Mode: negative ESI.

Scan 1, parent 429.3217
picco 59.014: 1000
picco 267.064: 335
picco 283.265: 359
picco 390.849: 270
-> The ion is C24H45O6-. Confidence 1.00. RT = 308 s Energy setting: 30.
Peaks: 59.014 C2H3O2-; 283.265 C18H35O2-

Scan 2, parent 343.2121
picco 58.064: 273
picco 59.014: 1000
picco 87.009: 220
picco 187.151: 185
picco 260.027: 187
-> The ion is C18H31O6-. Confidence 0.97. RT = 309 s Energy setting: 30.
Peaks: 59.014 C2H3O2-; 87.009 C3H3O3-

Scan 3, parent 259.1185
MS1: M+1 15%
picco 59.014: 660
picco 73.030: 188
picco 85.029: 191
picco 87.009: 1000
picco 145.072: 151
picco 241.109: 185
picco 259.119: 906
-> The ion is C12H19O6-. Confidence 0.99. RT = 310 s Energy setting: 30.
Peaks: 59.014 C2H3O2-; 73.030 C3H5O2-; 85.029 C4H5O2-; 87.009 C3H3O3-; 241.109 C12H17O5- loss of H2O; 259.119 C12H19O6- (precursor)

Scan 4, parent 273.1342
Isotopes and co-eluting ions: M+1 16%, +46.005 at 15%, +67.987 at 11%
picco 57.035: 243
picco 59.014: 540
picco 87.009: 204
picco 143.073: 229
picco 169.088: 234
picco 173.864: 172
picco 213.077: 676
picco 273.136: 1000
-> The ion is C13H21O6-. Confidence 1.00. RT = 310 s Energy setting: 30.
Peaks: 57.035 C3H5O-; 59.014 C2H3O2-; 87.009 C3H3O3-; 169.088 C9H13O3-; 213.077 C10H13O5- loss of C3H8O; 273.136 C13H21O6- (precursor)

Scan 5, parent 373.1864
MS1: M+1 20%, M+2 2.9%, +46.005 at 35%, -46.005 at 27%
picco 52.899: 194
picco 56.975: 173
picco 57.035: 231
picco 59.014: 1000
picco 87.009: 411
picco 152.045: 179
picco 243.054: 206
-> The ion is C18H29O8-. Confidence 0.98. RT = 310 s Energy setting: 30.
Peaks: 57.035 C3H5O-; 59.014 C2H3O2-; 87.009 C3H3O3-

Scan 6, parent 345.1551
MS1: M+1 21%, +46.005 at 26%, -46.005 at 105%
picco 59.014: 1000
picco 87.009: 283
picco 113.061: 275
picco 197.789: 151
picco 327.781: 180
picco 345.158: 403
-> The ion is C16H25O8-. Confidence 0.92. RT = 310 s Energy setting: 30.
Peaks: 59.014 C2H3O2-; 87.009 C3H3O3-; 113.061 C6H9O2-; 345.158 C16H25O8- (precursor)

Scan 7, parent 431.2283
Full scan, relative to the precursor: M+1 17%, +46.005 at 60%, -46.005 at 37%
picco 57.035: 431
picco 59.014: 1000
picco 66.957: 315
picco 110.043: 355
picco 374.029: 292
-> The ion is C21H35O9-. Confidence 0.91. RT = 310 s Energy setting: 30.
Peaks: 57.035 C3H5O-; 59.014 C2H3O2-

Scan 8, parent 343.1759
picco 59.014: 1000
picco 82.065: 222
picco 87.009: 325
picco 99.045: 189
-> The ion is C17H27O7-. Confidence 0.95. RT = 310 s Energy setting: 30.
Peaks: 59.014 C2H3O2-; 87.009 C3H3O3-; 99.045 C5H7O2-

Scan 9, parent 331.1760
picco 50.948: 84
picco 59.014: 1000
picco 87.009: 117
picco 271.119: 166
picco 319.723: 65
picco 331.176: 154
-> The ion is C16H27O7-. Confidence 0.98. RT = 310 s Energy setting: 30.
Peaks: 59.014 C2H3O2-; 87.009 C3H3O3-; 271.119 C13H19O6- loss of C3H8O; 331.176 C16H27O7- (precursor)

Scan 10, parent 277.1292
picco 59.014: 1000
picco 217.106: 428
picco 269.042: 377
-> The ion is C12H21O7-. Confidence 0.91. RT = 310 s Energy setting: 30.
Peaks: 59.014 C2H3O2-

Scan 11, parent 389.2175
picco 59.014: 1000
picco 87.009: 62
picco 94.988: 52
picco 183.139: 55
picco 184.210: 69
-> The ion is C19H33O8-. Confidence 0.90. RT = 311 s Energy setting: 30.
Peaks: 59.014 C2H3O2-; 87.009 C3H3O3-; 183.139 C11H19O2-

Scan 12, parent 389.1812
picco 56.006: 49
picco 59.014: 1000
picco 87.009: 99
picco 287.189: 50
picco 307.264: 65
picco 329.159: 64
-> The ion is C18H29O9-. Confidence 0.98. RT = 311 s Energy setting: 30.
Peaks: 59.014 C2H3O2-; 87.009 C3H3O3-

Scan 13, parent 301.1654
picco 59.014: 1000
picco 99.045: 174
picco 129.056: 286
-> The ion is C15H25O6-. Confidence 0.99. RT = 311 s Energy setting: 30.
Peaks: 59.014 C2H3O2-; 99.045 C5H7O2-; 129.056 C6H9O3-

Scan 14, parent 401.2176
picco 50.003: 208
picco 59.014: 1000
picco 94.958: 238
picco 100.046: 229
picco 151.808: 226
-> The ion is C20H33O8-. Confidence 0.92. RT = 312 s Energy setting: 30.
Peaks: 59.014 C2H3O2-

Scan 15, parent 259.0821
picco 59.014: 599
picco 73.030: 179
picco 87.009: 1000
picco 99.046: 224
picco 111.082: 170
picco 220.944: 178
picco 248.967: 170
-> The ion is C11H15O7-. Confidence 0.99. RT = 312 s Energy setting: 30.
Peaks: 59.014 C2H3O2-; 73.030 C3H5O2-; 87.009 C3H3O3-; 99.046 C5H7O2-; 111.082 C7H11O-

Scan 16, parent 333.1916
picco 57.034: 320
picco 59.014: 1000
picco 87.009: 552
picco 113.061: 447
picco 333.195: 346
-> The ion is C16H29O7-. Another ion of the same compound would help confirm this. Confidence 0.97. RT = 312 s Energy setting: 30.
Peaks: 57.034 C3H5O-; 59.014 C2H3O2-; 87.009 C3H3O3-; 113.061 C6H9O2-; 333.195 C16H29O7- (precursor)

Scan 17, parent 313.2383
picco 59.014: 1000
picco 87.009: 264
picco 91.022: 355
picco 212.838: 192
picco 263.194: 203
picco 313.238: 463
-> The ion is C18H33O4-. Confidence 0.95. RT = 312 s Energy setting: 30.
Peaks: 59.014 C2H3O2-; 87.009 C3H3O3-; 313.238 C18H33O4- (precursor)

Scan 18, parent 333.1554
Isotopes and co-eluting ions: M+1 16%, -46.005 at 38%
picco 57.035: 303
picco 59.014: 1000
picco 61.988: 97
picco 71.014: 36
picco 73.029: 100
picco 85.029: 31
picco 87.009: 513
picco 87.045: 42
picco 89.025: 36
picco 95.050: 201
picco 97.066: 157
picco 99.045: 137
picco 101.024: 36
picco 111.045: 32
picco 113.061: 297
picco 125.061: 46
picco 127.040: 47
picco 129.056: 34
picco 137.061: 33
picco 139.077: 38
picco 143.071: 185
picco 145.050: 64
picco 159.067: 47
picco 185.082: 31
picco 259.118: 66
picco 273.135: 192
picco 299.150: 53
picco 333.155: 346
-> The ion is C15H25O8-. Confidence 0.93. RT = 313 s Energy setting: 30.
Peaks: 57.035 C3H5O-; 59.014 C2H3O2-; 73.029 C3H5O2-; 87.009 C3H3O3-; 87.045 C4H7O2-; 95.050 C6H7O-; 97.066 C6H9O-; 99.045 C5H7O2-; 113.061 C6H9O2-; 125.061 C7H9O2-; 127.040 C6H7O3-; 143.071 C7H11O3-; 145.050 C6H9O4-; 159.067 C7H11O4-; 259.118 C12H19O6- loss of C3H6O2; 273.135 C13H21O6- loss of C2H4O2; 333.155 C15H25O8- (precursor)

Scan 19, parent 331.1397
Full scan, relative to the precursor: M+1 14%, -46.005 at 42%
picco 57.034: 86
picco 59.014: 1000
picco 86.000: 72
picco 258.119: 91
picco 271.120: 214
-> The ion is C15H23O8-. Confidence 0.95. RT = 313 s Energy setting: 30.
Peaks: 57.034 C3H5O-; 59.014 C2H3O2-

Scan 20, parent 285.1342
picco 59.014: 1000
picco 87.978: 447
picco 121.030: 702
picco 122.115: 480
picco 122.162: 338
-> The ion is C14H21O6-. Confidence 0.91. RT = 313 s Energy setting: 30.
Peaks: 59.014 C2H3O2-; 121.030 C7H5O2-

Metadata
Source: Caenorhabditis elegans
Instrument: Thermo Orbitrap ID-X Tribrid
Preparation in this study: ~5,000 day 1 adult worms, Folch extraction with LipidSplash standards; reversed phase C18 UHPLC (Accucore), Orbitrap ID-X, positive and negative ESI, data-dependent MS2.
Sample: time: day 1 adult; genotype: osm-8(dr170) mutant; medium: NGM plates with OP50, 51 mM NaCl; method: negative mode lipidomics, C18; material: whole worms (day 1 adults)
Title: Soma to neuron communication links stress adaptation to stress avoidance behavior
